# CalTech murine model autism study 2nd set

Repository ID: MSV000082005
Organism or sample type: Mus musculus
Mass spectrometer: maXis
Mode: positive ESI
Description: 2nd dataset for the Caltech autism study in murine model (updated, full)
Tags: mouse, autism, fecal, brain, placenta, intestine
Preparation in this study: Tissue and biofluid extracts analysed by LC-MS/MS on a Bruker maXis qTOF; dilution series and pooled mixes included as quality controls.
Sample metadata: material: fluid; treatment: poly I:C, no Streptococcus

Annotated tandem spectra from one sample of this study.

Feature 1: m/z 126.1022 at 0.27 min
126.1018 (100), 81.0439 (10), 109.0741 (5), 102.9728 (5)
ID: Likely formula C6H11N3 ([M+H]+, ion C6H12N3+).
Peak assignments: 81.0439 C4H5N2+ (C2H7N lost); 126.1018 C6H12N3+ precursor
Possible structures for C6H11N3 [M+H]+ (probability): 3-(1H-imidazol-5-yl)propan-1-amine, NCCCc1cnc[nH]1: 0.12; alpha-Methylhistamine, CC(N)Cc1cnc[nH]1: 0.07; N,N-dimethyl-1,4-dihydropyrimidin-4-amine, CN(C)C1C=CNC=N1: 0.04; something else: 0.77

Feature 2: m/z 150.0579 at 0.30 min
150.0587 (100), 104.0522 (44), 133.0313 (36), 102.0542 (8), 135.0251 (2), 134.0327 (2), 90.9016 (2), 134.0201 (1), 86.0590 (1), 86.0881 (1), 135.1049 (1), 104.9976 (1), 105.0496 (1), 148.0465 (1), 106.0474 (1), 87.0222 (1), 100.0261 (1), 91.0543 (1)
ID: Methionine, CSCCC(N)C(=O)O; C5H11NO2S, [M+H]+. No standard was run.
Peak assignments: 102.0542 C4H8NO2+ (CH4S lost); 104.0522 C4H10NS+ (CH2O2 lost); 133.0313 C5H9O2S+ (NH3 lost); 150.0587 C5H12NO2S+ precursor
Possible structures for C5H11NO2S [M+H]+ (probability): Methionine, CSCCC(N)C(=O)O: 0.91; something else: 0.09

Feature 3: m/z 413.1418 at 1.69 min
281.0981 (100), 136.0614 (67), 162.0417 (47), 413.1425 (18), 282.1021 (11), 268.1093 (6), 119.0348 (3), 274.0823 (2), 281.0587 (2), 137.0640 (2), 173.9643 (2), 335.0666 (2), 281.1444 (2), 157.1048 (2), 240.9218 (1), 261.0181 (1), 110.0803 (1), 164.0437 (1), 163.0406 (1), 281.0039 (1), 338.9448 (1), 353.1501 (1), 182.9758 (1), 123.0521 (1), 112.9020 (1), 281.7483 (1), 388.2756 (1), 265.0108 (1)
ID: [M+H]+ of C15H20N6O8. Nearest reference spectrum N6-Threonylcarbamoyladenosine, c1(NC(=O)NC(C(=O)O)C(C)O)ncnc2c1ncn2C1OC(CO)C(O)C1O; the fit is partial, so an isomer is as likely.
Peak assignments: 162.0417 C6H4N5O+; 413.1425 C15H21N6O8+ precursor

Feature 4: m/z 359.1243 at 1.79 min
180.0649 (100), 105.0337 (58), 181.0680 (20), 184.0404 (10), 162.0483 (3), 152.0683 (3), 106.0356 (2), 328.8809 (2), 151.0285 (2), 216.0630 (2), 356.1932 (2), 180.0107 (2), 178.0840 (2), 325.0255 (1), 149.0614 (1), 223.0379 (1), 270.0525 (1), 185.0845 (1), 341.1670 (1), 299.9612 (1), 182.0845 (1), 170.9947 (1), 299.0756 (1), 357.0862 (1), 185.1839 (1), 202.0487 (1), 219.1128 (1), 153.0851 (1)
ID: Ion formula C18H19N2O6+; adduct and structure open. Class: Benzene and substituted derivatives.
Peak assignments: 105.0337 C7H5O+; 180.0649 C9H10NO3+; 184.0404 C11H6NO2+

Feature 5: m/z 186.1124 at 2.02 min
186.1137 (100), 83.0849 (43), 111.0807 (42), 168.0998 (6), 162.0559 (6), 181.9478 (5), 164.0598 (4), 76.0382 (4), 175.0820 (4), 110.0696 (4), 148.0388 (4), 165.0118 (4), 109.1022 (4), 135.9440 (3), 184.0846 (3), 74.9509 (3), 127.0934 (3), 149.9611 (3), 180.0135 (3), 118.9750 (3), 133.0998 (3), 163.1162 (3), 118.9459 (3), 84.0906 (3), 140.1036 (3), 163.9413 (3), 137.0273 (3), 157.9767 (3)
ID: Ion formula C9H16NO3+; adduct and structure open.
Peak assignments: 76.0382 C2H6NO2+; 83.0849 C6H11+; 109.1022 C8H13+ (CH3NO3 lost); 111.0807 C7H11O+ (C2H5NO2 lost); 186.1137 C9H16NO3+ precursor

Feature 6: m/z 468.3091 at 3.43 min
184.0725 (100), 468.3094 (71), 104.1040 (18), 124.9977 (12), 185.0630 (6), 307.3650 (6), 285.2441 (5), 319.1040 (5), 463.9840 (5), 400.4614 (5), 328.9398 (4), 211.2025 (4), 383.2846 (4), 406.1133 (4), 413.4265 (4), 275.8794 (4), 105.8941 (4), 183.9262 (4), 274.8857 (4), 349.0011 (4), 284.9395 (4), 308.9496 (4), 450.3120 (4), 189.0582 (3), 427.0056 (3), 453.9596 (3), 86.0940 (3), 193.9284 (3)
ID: Ion formula C22H47NO7P+; adduct and structure open. Class: Glycerophospholipids.
Peak assignments: 184.0725 C5H15NO4P+; 285.2441 C17H33O3+; 468.3094 C22H47NO7P+ precursor

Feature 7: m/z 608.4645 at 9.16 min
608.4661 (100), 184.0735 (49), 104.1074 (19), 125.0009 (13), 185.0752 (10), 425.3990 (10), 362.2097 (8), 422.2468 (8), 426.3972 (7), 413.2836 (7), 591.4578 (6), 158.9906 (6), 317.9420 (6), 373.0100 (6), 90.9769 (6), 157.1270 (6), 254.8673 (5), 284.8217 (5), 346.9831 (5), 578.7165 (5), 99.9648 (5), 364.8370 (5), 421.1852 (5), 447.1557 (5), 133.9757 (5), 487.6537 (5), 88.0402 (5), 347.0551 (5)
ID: [M+H]+ of LPC 24:0, C32H66NO7P (rule-based lipid annotation).
Peak assignments: 88.0402 C3H6NO2+; 104.1074 C5H14NO+; 125.0009 C2H6O4P+; 184.0735 C5H15NO4P+; 425.3990 C27H53O3+; 426.3972 C26H52NO3+; 608.4661 C32H67NO7P+ precursor
